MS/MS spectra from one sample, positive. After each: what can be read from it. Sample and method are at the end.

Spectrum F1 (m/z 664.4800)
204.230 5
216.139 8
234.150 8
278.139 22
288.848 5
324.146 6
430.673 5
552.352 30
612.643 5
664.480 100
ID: Not annotated. RT = 6.3 min

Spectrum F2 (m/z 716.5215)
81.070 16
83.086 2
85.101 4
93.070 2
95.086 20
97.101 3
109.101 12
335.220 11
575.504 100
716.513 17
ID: Level 3: PE 34:2 | C39H74NO8P | [M+H]+. RT = 6.4 min.
Peak assignments: 575.504 C37H67O4+ | 109.101 C8H13+ | 95.086 C7H11+ | 81.070 C6H9+

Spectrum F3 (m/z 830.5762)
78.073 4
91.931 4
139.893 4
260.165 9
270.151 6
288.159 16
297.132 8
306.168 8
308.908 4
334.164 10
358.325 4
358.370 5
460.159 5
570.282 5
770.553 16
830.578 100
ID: Unassigned. RT = 6.4 min

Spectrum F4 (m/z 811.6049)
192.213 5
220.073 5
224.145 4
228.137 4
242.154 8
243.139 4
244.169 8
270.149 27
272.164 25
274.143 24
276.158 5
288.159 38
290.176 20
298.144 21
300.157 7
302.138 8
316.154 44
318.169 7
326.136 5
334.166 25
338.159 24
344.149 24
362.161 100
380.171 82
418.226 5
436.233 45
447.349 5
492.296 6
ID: Unknown. RT = 6.3 min

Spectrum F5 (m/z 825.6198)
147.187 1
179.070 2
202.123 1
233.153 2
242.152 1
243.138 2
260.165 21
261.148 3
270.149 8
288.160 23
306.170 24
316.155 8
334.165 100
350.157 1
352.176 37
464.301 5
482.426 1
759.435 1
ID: No confident match or formula. RT = 6.4 min

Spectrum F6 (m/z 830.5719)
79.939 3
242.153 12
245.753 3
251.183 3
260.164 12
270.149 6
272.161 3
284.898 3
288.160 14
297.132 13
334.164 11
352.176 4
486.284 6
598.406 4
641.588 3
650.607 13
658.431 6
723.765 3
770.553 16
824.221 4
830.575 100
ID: No confident match or formula. RT = 6.4 min

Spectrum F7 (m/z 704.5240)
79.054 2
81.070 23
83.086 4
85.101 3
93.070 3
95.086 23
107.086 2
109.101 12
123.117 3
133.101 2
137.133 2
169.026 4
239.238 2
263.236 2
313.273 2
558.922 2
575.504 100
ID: Ion formula C38H75NO8P+; adduct and structure open. RT = 6.3 min.
Peak assignments: 575.504 C37H67O4+ | 109.101 C8H13+ | 95.086 C7H11+ | 81.070 C6H9+

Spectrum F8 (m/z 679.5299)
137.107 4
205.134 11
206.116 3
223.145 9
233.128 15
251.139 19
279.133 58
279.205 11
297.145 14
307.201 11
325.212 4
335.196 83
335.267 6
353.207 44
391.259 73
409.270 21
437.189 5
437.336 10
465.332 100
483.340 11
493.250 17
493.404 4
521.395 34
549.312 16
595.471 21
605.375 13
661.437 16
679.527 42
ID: Unknown. RT = 6.4 min

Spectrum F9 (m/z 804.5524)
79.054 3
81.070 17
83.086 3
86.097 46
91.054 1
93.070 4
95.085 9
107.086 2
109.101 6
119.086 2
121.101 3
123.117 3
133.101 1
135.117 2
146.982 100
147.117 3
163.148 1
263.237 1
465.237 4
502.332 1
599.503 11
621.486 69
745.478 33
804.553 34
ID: Ion formula C44H80NNaO8P+; adduct and structure open. Likely class: Glycerophospholipids. RT = 6.4 min.
Peak assignments: 804.553 C44H80NNaO8P+ (precursor) | 745.478 C41H71NaO8P+ (C3H9N lost) | 146.982 C2H5NaO4P+ | 109.101 C8H13+ | 95.085 C7H11+ | 86.097 C5H12N+ | 81.070 C6H9+

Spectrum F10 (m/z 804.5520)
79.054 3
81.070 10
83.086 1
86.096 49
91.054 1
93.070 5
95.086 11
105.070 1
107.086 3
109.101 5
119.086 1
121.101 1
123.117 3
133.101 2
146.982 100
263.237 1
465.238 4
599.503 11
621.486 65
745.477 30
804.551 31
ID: Ion formula C44H80NNaO8P+; adduct and structure open. RT = 6.2 min.
Peak assignments: 804.551 C44H80NNaO8P+ (precursor) | 745.477 C41H71NaO8P+ (C3H9N lost) | 146.982 C2H5NaO4P+ | 109.101 C8H13+ | 95.086 C7H11+ | 93.070 C7H9+ | 86.096 C5H12N+ | 81.070 C6H9+

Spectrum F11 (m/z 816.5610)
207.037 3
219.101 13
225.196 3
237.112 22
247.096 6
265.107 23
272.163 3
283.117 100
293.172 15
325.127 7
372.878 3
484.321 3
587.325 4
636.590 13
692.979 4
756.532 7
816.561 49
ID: No annotation. RT = 6.3 min

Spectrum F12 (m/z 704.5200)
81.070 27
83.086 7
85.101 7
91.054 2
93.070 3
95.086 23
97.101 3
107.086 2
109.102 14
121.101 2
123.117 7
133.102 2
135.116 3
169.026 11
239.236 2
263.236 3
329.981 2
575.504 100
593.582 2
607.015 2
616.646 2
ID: Ion formula C38H75NO8P+; adduct and structure open. RT = 6.2 min.
Peak assignments: 575.504 C37H67O4+ | 169.026 C4H10O5P+ | 123.117 C9H15+ | 109.102 C8H13+ | 95.086 C7H11+ | 85.101 C6H13+ | 83.086 C6H11+ | 81.070 C6H9+

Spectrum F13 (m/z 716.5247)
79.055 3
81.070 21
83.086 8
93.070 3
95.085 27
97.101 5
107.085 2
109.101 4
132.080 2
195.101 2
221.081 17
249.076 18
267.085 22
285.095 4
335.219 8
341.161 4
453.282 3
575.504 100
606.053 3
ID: Fragments are those of a phosphatidylethanolamine. Mass fits PE 34:2, C39H74NO8P, as [M+H]+. Only the total of carbons and double bonds is known. RT = 6.3 min.
Peak assignments: 575.504 C37H67O4+ | 249.076 C13H13O5+ | 221.081 C12H13O4+ | 109.101 C8H13+ | 97.101 C7H13+ | 95.085 C7H11+ | 83.086 C6H11+ | 81.070 C6H9+

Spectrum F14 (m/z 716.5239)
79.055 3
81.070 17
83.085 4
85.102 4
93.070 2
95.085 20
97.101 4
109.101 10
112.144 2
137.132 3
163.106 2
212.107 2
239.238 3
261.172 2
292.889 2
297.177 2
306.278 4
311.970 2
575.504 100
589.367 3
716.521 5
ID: Lipid: PE 34:2 (C39H74NO8P, [M+H]+). RT = 6.4 min.
Peak assignments: 716.521 C39H75NO8P+ (precursor) | 575.504 C37H67O4+ | 109.101 C8H13+ | 95.085 C7H11+ | 85.102 C6H13+ | 83.085 C6H11+ | 81.070 C6H9+

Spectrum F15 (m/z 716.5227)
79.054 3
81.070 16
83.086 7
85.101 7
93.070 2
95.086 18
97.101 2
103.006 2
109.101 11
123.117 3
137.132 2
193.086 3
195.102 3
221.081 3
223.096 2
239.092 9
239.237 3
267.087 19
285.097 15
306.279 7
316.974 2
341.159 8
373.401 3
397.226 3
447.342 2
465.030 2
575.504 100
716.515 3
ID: [M+H]+ of PE 34:2, C39H74NO8P (rule-based lipid annotation). Sum composition; the individual chains are not resolved. RT = 6.3 min.
Peak assignments: 716.515 C39H75NO8P+ (precursor) | 575.504 C37H67O4+ | 306.279 C20H36NO+ | 239.092 C12H15O5+ | 109.101 C8H13+ | 95.086 C7H11+ | 85.101 C6H13+ | 83.086 C6H11+ | 81.070 C6H9+

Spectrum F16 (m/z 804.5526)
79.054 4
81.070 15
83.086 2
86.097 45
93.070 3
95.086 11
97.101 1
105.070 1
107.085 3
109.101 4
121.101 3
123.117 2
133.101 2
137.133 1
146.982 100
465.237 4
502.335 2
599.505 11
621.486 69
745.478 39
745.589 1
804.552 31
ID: Ion formula C44H80NNaO8P+; adduct and structure open. RT = 6.3 min.
Peak assignments: 804.552 C44H80NNaO8P+ (precursor) | 745.478 C41H71NaO8P+ (C3H9N lost) | 599.505 C39H67O4+ | 146.982 C2H5NaO4P+ | 109.101 C8H13+ | 95.086 C7H11+ | 86.097 C5H12N+ | 81.070 C6H9+ | 79.054 C6H7+

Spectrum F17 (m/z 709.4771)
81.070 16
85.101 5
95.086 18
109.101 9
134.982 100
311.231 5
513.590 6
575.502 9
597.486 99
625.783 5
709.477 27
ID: C38H71NaO8P+; most likely C38H71O8P as [M+Na]+. No structure assigned. RT = 6.2 min.
Structure candidates for C38H71O8P [M+Na]+, most likely first: CCCCCC=CCC=CCCCCCCCC(=O)OC(COC(=O)CCCCCCCCCCCCCCC)COP(=O)(O)OC, p=30% | CCCCCC=CCC=CCCCCCCCC(=O)OCC(COP(=O)(O)OC)OC(=O)CCCCCCCCCCCCCCC (in silico), p=5% | CCCCCCC=CCC=CCCCCCCCC(=O)OC(COC(=O)CCCCCCCCCCCCCC)COP(=O)(O)OC, p=4% | CCCCCC=CCC=CCCCCCCCCCC(=O)OC(COC(=O)CCCCCCCCCCCCC)COP(=O)(O)OC, p=3% | something else, p=58%
Peak assignments: 709.477 C38H71NaO8P+ (precursor) | 134.982 CH5NaO4P+ | 109.101 C8H13+ | 95.086 C7H11+ | 85.101 C6H13+ | 81.070 C6H9+

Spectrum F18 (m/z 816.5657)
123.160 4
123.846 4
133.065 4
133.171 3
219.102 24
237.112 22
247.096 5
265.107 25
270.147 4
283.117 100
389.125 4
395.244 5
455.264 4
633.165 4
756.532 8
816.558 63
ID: No confident match or formula. RT = 6.3 min

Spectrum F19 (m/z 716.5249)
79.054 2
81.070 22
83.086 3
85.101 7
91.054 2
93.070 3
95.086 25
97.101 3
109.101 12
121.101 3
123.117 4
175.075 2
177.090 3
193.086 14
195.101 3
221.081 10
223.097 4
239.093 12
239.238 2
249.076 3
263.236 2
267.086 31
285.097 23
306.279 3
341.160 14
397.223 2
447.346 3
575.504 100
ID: phosphatidylethanolamine; PE 34:2; C39H74NO8P; [M+H]+. Only the total of carbons and double bonds is known. RT = 6.3 min.
Peak assignments: 575.504 C37H67O4+ | 239.093 C15H13NO2+• | 221.081 C12H13O4+ | 193.086 C11H13O3+ | 123.117 C9H15+ | 109.101 C8H13+ | 95.086 C7H11+ | 85.101 C6H13+ | 81.070 C6H9+

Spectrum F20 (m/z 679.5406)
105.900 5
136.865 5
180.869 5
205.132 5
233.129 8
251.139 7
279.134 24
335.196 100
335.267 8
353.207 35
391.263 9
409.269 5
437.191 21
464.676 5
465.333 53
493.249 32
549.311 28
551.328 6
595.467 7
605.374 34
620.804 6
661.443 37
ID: Unassigned. RT = 6.4 min

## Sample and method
MS platform: Q-Exactive
Run type: blank
Dataset: Corn Time Laps II
